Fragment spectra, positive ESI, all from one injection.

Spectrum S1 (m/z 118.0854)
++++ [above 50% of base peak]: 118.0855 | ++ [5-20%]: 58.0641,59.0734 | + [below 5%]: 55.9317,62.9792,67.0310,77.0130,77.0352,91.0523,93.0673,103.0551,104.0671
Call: The ion is C5H12NO2+. Class: Carboxylic acids and derivatives. Estimated probability 0.98. It comes off at 0.1 min.
Assigned peaks: 58.0641: C3H8N+ (loss of C2H4O2) | 118.0855: C5H12NO2+ precursor

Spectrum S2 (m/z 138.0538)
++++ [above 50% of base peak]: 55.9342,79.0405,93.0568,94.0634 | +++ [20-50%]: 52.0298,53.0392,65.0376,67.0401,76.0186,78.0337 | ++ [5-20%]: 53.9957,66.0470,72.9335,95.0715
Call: The ion is C7H8NO2+. Class: Pyridines and derivatives. Estimated probability 1.00. It comes off at 0.1 min.
Assigned peaks: 53.0392: C4H5+ (loss of C3H3NO2) | 53.9957: C2NO+ (loss of C5H8O) | 65.0376: C5H5+ (loss of C2H3NO2) | 78.0337: C5H4N+ (loss of C2H4O2) | 94.0634: C6H8N+ (loss of CO2)

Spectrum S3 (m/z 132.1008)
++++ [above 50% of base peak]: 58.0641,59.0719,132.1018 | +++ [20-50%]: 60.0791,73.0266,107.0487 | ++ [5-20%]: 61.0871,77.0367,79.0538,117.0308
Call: Ion C6H14NO2+, likely [M+H]+ of C6H13NO2; structure open. Estimated probability 0.90. It comes off at 0.1 min.
Assigned peaks: 58.0641: C3H8N+ (loss of C3H6O2) | 60.0791: C3H10N+ (loss of C3H4O2) | 73.0266: C3H5O2+ (loss of C3H9N) | 79.0538: C6H7+ (loss of 2 H2O + NH3) | 132.1018: C6H14NO2+ precursor
Chance of each structure for C6H13NO2 [M+H]+: Beta-alanine betaine, C[N+](C)(C)CCC(=O)[O-], p=0.56 | not listed, p=0.44

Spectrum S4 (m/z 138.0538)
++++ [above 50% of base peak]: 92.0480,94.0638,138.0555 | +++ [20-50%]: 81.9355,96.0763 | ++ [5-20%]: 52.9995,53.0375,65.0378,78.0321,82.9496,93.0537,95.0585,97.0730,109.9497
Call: The ion is C7H8NO2+. Class: Pyridines and derivatives. Estimated probability 1.00. It comes off at 0.2 min.
Assigned peaks: 53.0375: C4H5+ (loss of C3H3NO2) | 65.0378: C5H5+ (loss of C2H3NO2) | 78.0321: C5H4N+ (loss of C2H4O2) | 92.0480: C6H6N+ (loss of CH2O2) | 94.0638: C6H8N+ (loss of CO2) | 138.0555: C7H8NO2+ precursor

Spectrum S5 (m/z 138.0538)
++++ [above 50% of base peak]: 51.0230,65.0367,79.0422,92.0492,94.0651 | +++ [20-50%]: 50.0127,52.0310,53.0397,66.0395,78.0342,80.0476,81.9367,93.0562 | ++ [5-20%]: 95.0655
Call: The ion is C7H8NO2+. Class: Pyridines and derivatives. Estimated probability 1.00. It comes off at 0.2 min.
Assigned peaks: 51.0230: C4H3+ (loss of C3H5NO2) | 53.0397: C4H5+ (loss of C3H3NO2) | 65.0367: C5H5+ (loss of C2H3NO2) | 78.0342: C5H4N+ (loss of C2H4O2) | 92.0492: C6H6N+ (loss of CH2O2) | 94.0651: C6H8N+ (loss of CO2)

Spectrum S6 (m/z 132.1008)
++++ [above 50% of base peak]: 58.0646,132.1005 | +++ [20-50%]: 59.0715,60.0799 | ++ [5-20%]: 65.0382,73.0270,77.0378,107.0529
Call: Ion C6H14NO2+, likely [M+H]+ of C6H13NO2; structure open. Estimated probability 0.90. It comes off at 0.2 min.
Assigned peaks: 58.0646: C3H8N+ (loss of C3H6O2) | 60.0799: C3H10N+ (loss of C3H4O2) | 65.0382: C5H5+ (loss of CH9NO2) | 73.0270: C3H5O2+ (loss of C3H9N) | 132.1005: C6H14NO2+ precursor
Chance of each structure for C6H13NO2 [M+H]+: Beta-alanine betaine, C[N+](C)(C)CCC(=O)[O-], p=0.56 | not listed, p=0.44

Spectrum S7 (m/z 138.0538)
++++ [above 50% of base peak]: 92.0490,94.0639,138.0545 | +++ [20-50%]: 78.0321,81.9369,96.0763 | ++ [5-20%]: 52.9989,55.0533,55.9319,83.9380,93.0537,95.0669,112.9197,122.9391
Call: The ion is C7H8NO2+. Class: Pyridines and derivatives. Estimated probability 1.00. It comes off at 0.2 min.
Assigned peaks: 55.0533: C4H7+ (loss of C3HNO2) | 78.0321: C5H4N+ (loss of C2H4O2) | 92.0490: C6H6N+ (loss of CH2O2) | 94.0639: C6H8N+ (loss of CO2) | 138.0545: C7H8NO2+ precursor

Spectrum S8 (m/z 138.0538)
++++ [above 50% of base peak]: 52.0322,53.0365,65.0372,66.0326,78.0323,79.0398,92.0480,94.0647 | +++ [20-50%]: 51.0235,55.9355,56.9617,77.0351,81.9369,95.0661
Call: The ion is C7H8NO2+. Class: Pyridines and derivatives. Estimated probability 1.00. It comes off at 0.2 min.
Assigned peaks: 51.0235: C4H3+ (loss of C3H5NO2) | 65.0372: C5H5+ (loss of C2H3NO2) | 66.0326: C4H4N+ (loss of C3H4O2) | 78.0323: C5H4N+ (loss of C2H4O2) | 92.0480: C6H6N+ (loss of CH2O2) | 94.0647: C6H8N+ (loss of CO2)

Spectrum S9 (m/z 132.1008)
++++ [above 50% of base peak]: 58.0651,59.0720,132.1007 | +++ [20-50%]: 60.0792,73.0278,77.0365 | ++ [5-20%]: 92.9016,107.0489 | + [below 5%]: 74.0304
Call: Ion C6H14NO2+, likely [M+H]+ of C6H13NO2; structure open. Estimated probability 0.90. It comes off at 0.3 min.
Assigned peaks: 58.0651: C3H8N+ (loss of C3H6O2) | 60.0792: C3H10N+ (loss of C3H4O2) | 73.0278: C3H5O2+ (loss of C3H9N) | 132.1007: C6H14NO2+ precursor
Chance of each structure for C6H13NO2 [M+H]+: Beta-alanine betaine, C[N+](C)(C)CCC(=O)[O-], p=0.56 | not listed, p=0.44

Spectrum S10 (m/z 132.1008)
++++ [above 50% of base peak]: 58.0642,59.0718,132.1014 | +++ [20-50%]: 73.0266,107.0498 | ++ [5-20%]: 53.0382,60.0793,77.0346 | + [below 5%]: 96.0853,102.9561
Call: Ion C6H14NO2+, likely [M+H]+ of C6H13NO2; structure open. Estimated probability 0.90. It comes off at 0.3 min.
Assigned peaks: 53.0382: C4H5+ (loss of C2H9NO2) | 58.0642: C3H8N+ (loss of C3H6O2) | 60.0793: C3H10N+ (loss of C3H4O2) | 73.0266: C3H5O2+ (loss of C3H9N) | 132.1014: C6H14NO2+ precursor
Chance of each structure for C6H13NO2 [M+H]+: Beta-alanine betaine, C[N+](C)(C)CCC(=O)[O-], p=0.56 | not listed, p=0.44

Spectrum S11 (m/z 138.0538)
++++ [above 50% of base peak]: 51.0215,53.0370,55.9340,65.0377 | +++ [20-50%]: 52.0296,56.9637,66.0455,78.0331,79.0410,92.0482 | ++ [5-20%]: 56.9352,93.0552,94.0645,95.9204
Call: The ion is C7H8NO2+. Class: Pyridines and derivatives. Estimated probability 1.00. It comes off at 0.3 min.
Assigned peaks: 51.0215: C4H3+ (loss of C3H5NO2) | 53.0370: C4H5+ (loss of C3H3NO2) | 65.0377: C5H5+ (loss of C2H3NO2) | 78.0331: C5H4N+ (loss of C2H4O2) | 92.0482: C6H6N+ (loss of CH2O2) | 94.0645: C6H8N+ (loss of CO2)

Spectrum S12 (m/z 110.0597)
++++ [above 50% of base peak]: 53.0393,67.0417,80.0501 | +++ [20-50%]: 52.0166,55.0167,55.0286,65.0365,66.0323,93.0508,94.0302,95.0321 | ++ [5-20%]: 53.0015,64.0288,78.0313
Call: Ion C6H8NO+, likely [M+H]+ of C6H7NO; structure open. Estimated probability 0.96. It comes off at 0.4 min.
Assigned peaks: 52.0166: C3H2N+ (loss of C3H6O) | 53.0015: C3HO+ (loss of C3H7N) | 53.0393: C4H5+ (loss of C2H3NO) | 55.0167: C3H3O+ (loss of C3H5N) | 66.0323: C4H4N+ (loss of C2H4O) | 80.0501: C5H6N+ (loss of CH2O)

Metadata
Sample origin: Antarctic bacteria
Acquired on: Agilent QTOF
Title: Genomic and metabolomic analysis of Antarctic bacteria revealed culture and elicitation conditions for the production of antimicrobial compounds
